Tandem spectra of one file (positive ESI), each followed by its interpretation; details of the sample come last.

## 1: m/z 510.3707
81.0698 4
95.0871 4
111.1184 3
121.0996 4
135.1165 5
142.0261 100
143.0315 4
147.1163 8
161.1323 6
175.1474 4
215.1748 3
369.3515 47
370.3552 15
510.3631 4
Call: [M+H]+ of C29H52NO4P; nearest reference CC(C)CCCC(C)C1CCC2C3CC=C4CC(OP(=O)(O)OCCN)CCC4(C)C3CCC12C, or a close isomer. Retention 6.9 min.
Assigned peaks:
  369.3515 C27H45+ (C2H8NO4P lost)
  175.1474 C13H19+
  161.1323 C12H17+
  147.1163 C11H15+
  142.0261 C2H9NO4P+
  135.1165 C10H15+
  81.0698 C6H9+

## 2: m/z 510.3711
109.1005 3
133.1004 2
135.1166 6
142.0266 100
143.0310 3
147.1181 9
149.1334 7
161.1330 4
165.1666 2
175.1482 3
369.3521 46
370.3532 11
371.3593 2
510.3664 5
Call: Level 3: C29H52NO4P | [M+H]+ | O=P(O)(OCCN)OC1CCC2(C)C(=CCC3C2CCC2(C)C(C(C)CCCC(C)C)CCC32)C1 or isomer. Retention 7.0 min.
Assigned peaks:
  510.3664 C29H53NO4P+ precursor
  369.3521 C27H45+ (C2H8NO4P lost)
  175.1482 C13H19+
  161.1330 C12H17+
  142.0266 C2H9NO4P+
  135.1166 C10H15+
  133.1004 C10H13+
  109.1005 C8H13+

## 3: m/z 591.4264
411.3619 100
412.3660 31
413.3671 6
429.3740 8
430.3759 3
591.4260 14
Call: Likely formula C35H58O7 ([M+H]+, ion C35H59O7+). Retention 7.1 min.
Assigned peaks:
  591.4260 C35H59O7+ precursor
  411.3619 C29H47O+ (C6H12O6 lost)
Possible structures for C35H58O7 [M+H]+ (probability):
  0.47 CCC(CCC(C)C1CCC2C3C(=O)C=C4CC(OC5OC(CO)C(O)C(O)C5O)CCC4(C)C3CCC12C)C(C)C
  0.53 not listed

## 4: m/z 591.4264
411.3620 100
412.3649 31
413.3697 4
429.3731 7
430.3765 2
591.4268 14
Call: Likely formula C35H58O7 ([M+H]+, ion C35H59O7+). Retention 7.1 min.
Assigned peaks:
  591.4268 C35H59O7+ precursor
  429.3731 C29H49O2+ (C6H10O5 lost)
  411.3620 C29H47O+ (C6H12O6 lost)
Possible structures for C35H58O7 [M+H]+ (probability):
  0.47 CCC(CCC(C)C1CCC2C3C(=O)C=C4CC(OC5OC(CO)C(O)C(O)C5O)CCC4(C)C3CCC12C)C(C)C
  0.53 not listed

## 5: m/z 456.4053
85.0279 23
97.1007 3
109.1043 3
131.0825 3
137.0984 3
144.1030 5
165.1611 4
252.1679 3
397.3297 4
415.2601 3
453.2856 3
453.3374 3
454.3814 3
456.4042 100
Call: Lipid: CAR 20:0 (C27H53NO4, [M+H]+). Retention 7.5 min.
Assigned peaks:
  456.4042 C27H54NO4+ precursor
  397.3297 C24H45O4+ (C3H9N lost)
  97.1007 C7H13+
  85.0279 C4H5O2+

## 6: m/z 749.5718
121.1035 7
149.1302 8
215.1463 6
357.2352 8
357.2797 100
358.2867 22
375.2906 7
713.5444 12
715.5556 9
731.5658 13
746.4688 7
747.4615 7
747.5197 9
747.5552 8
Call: The ion is C48H77O6+. Retention 7.5 min.
Assigned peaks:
  358.2867 C24H38O2+•
  357.2797 C24H37O2+

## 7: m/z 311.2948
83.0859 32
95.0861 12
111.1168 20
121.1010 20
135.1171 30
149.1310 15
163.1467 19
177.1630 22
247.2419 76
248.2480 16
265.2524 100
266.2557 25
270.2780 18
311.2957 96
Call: Likely formula C20H38O2 ([M+H]+, ion C20H39O2+). Class: Fatty Acyls. Retention 7.6 min.
Assigned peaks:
  311.2957 C20H39O2+ precursor
  265.2524 C18H33O+ (C2H6O lost)
  247.2419 C18H31+ (C2H8O2 lost)
  135.1171 C10H15+ (C10H24O2 lost)
  121.1010 C9H13+ (C11H26O2 lost)
  111.1168 C8H15+
  95.0861 C7H11+
  83.0859 C6H11+

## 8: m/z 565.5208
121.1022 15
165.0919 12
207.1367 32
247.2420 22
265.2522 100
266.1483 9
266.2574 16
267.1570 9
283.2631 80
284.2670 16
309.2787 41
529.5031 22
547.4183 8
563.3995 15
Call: The ion is C36H69O4+. Class: Fatty Acyls. Retention 7.6 min.
Assigned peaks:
  309.2787 C20H37O2+
  283.2631 C18H35O2+
  265.2522 C18H33O+
  247.2420 C18H31+

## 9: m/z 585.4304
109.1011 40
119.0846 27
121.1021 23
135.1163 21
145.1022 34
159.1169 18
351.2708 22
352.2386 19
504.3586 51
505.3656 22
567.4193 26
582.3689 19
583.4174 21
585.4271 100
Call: The ion is C40H57O3+. Class: Prenol lipids. Retention 8.0 min.
Assigned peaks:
  585.4271 C40H57O3+ precursor
  567.4193 C40H55O2+ (H2O lost)
  505.3656 C34H49O3+ (C6H8 lost)
  504.3586 C34H48O3+•
  352.2386 C24H32O2+•
  159.1169 C12H15+
  135.1163 C10H15+
  119.0846 C9H11+
  109.1011 C8H13+
Possible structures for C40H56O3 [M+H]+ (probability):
  0.33 capsanthin, CC(C=CC=C(C)C=CC(=O)C1(C)CC(O)CC1(C)C)=CC=CC=C(C)C=CC=C(C)C=CC1=C(C)CC(O)CC1(C)C
  0.20 Antheraxanthin, CC(C=CC=C(C)C=CC1=C(C)CC(O)CC1(C)C)=CC=CC=C(C)C=CC=C(C)C=CC12OC1(C)CC(O)CC2(C)C
  0.08 Lutein 5,6-epoxide, CC(C=CC=C(C)C=CC1C(C)=CC(O)CC1(C)C)=CC=CC=C(C)C=CC=C(C)C=CC12OC1(C)CC(O)CC2(C)C
  0.39 not listed

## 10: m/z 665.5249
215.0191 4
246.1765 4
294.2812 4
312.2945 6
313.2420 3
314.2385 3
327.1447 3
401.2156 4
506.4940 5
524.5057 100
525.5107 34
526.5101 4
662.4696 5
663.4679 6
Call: Likely formula C35H73N2O7P ([M+H]+, ion C35H74N2O7P+). Class: Organic phosphoric acids and derivatives. Retention 8.0 min.
Assigned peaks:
  506.4940 C33H64NO2+ (C2H10NO5P lost)

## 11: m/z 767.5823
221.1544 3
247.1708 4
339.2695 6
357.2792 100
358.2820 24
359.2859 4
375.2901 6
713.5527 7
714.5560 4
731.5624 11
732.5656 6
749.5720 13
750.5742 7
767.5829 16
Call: The ion is C48H79O7+. Class: Steroids and steroid derivatives. Retention 8.1 min.
Assigned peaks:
  767.5829 C48H79O7+ precursor
  749.5720 C48H77O6+ (H2O lost)
  731.5624 C48H75O5+ (2 H2O lost)
  375.2901 C24H39O3+
  357.2792 C24H37O2+

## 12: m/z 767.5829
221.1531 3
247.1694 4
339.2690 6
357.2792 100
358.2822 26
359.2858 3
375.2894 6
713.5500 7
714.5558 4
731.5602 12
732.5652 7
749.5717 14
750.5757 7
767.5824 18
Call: The ion is C48H79O7+. Class: Steroids and steroid derivatives. Retention 8.1 min.
Assigned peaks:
  767.5824 C48H79O7+ precursor
  749.5717 C48H77O6+ (H2O lost)
  731.5602 C48H75O5+ (2 H2O lost)
  713.5500 C48H73O4+ (3 H2O lost)
  375.2894 C24H39O3+
  357.2792 C24H37O2+
  339.2690 C24H35O+

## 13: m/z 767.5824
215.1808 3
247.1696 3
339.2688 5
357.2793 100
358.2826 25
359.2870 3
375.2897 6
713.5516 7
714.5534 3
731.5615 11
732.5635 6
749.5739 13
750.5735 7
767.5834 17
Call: The ion is C48H79O7+. Class: Steroids and steroid derivatives. Retention 8.1 min.
Assigned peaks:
  767.5834 C48H79O7+ precursor
  731.5615 C48H75O5+ (2 H2O lost)
  713.5516 C48H73O4+ (3 H2O lost)
  375.2897 C24H39O3+
  357.2793 C24H37O2+
  339.2688 C24H35O+

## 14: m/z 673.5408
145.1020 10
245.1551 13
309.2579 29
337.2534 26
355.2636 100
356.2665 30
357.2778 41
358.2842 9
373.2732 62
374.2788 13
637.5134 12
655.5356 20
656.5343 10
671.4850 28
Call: Likely formula C42H72O6 ([M+H]+, ion C42H73O6+). Class: Steroids and steroid derivatives. Retention 8.6 min.
Assigned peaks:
  656.5343 C42H72O5+•
  373.2732 C24H37O3+
  357.2778 C24H37O2+
  355.2636 C24H35O2+
  337.2534 C24H33O+
  309.2579 C23H33+
  145.1020 C11H13+

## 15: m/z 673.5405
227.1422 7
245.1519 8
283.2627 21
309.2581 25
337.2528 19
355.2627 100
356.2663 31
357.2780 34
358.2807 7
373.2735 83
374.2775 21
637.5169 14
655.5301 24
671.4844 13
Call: Likely formula C42H72O6 ([M+H]+, ion C42H73O6+). Class: Steroids and steroid derivatives. Retention 8.6 min.
Assigned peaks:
  655.5301 C42H71O5+ (H2O lost)
  637.5169 C42H69O4+ (2 H2O lost)
  373.2735 C24H37O3+
  357.2780 C24H37O2+
  355.2627 C24H35O2+
  337.2528 C24H33O+
  309.2581 C23H33+
  283.2627 C18H35O2+
  227.1422 C16H19O+

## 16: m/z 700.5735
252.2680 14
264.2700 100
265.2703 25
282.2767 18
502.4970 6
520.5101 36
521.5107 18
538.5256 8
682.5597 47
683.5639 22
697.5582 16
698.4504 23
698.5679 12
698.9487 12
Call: Lipid: HexCer 18:1;O2/16:0 (C40H77NO8, [M+H]+). Retention 9.0 min.
Assigned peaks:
  682.5597 C40H76NO7+ (H2O lost)
  520.5101 C34H66NO2+ (C6H12O6 lost)
  502.4970 C34H64NO+ (C6H14O7 lost)
  252.2680 C17H34N+

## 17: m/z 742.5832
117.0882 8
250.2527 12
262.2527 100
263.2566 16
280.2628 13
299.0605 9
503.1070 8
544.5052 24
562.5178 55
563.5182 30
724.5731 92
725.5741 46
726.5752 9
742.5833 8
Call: Likely formula C42H79NO9 ([M+H]+, ion C42H80NO9+). Class: Sphingolipids. Retention 9.0 min.
Assigned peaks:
  742.5833 C42H80NO9+ precursor
  724.5731 C42H78NO8+ (H2O lost)
  563.5182 C40H67O+ (C2H13NO8 lost)
  562.5178 C36H68NO3+ (C6H12O6 lost)
  280.2628 C18H34NO+
  262.2527 C18H32N+
  250.2527 C17H32N+

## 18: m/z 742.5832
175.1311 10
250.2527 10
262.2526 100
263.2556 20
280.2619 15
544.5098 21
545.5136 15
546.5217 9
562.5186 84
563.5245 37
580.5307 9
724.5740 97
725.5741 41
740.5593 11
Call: Likely formula C42H79NO9 ([M+H]+, ion C42H80NO9+). Class: Sphingolipids. Retention 9.0 min.
Assigned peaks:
  724.5740 C42H78NO8+ (H2O lost)
  580.5307 C36H70NO4+ (C6H10O5 lost)
  562.5186 C36H68NO3+ (C6H12O6 lost)
  546.5217 C36H68NO2+ (C6H12O7 lost)
  545.5136 C33H69O5+ (C9H11NO4 lost)
  544.5098 C36H66NO2+ (C6H14O7 lost)
  262.2526 C18H32N+
  250.2527 C17H32N+

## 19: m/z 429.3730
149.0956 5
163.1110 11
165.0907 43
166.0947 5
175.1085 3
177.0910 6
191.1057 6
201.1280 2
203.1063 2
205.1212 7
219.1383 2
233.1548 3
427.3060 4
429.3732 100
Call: The ion is C29H49O2+. Class: Prenol lipids. Retention 9.1 min.
Assigned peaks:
  429.3732 C29H49O2+ precursor
  219.1383 C14H19O2+
  205.1212 C13H17O2+
  203.1063 C13H15O2+
  201.1280 C14H17O+
  191.1057 C12H15O2+
  177.0910 C11H13O2+
  165.0907 C10H13O2+
  163.1110 C11H15O+
  149.0956 C10H13O+
Possible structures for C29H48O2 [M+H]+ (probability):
  0.26 Cc1c(C)c2c(c(C)c1O)CCC(C)(C=CCC(C)CCCC(C)CCCC(C)C)O2
  0.74 not listed

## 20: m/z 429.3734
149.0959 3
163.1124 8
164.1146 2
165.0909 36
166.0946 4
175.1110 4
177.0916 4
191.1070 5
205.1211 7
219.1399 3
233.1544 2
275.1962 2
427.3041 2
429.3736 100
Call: The ion is C29H49O2+. Class: Prenol lipids. Retention 9.1 min.
Assigned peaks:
  429.3736 C29H49O2+ precursor
  205.1211 C13H17O2+
  191.1070 C12H15O2+
  177.0916 C11H13O2+
  175.1110 C12H15O+
  165.0909 C10H13O2+
  163.1124 C11H15O+
  149.0959 C10H13O+
Possible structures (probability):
  0.12 Cc1c(C)c2c(c(C)c1O)C=CC(C)(CCCC(C)CCCC(C)CCCC(C)C)O2 as [M+H]+
  0.09 Tocopherylquinone, CC1=C(C)C(=O)C(CCC(C)(O)CCCC(C)CCCC(C)CCCC(C)C)=C(C)C1=O as [M+H-H2O]+
  0.04 Cc1c(C)c2c(c(C)c1O)CCC(C)(CCCC(C)CCCC(C)CCCC(C)(C)O)O2 as [M+H-H2O]+
  0.03 13-hydroxy-alpha-tocopherol, Cc1c(C)c2c(c(C)c1O)CCC(C)(CCCC(C)CCCC(C)CCCC(C)CO)O2 as [M+H-H2O]+
  0.72 not listed

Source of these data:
Sample origin: Homo sapiens
Instrument: maXis
Preparation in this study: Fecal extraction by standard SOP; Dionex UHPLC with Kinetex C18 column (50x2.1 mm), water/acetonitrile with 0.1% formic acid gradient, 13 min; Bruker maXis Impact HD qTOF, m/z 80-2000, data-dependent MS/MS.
Run details: material: feces
Data set: Danone fermentation study
Tags: fecal, fermentation, fermented foods
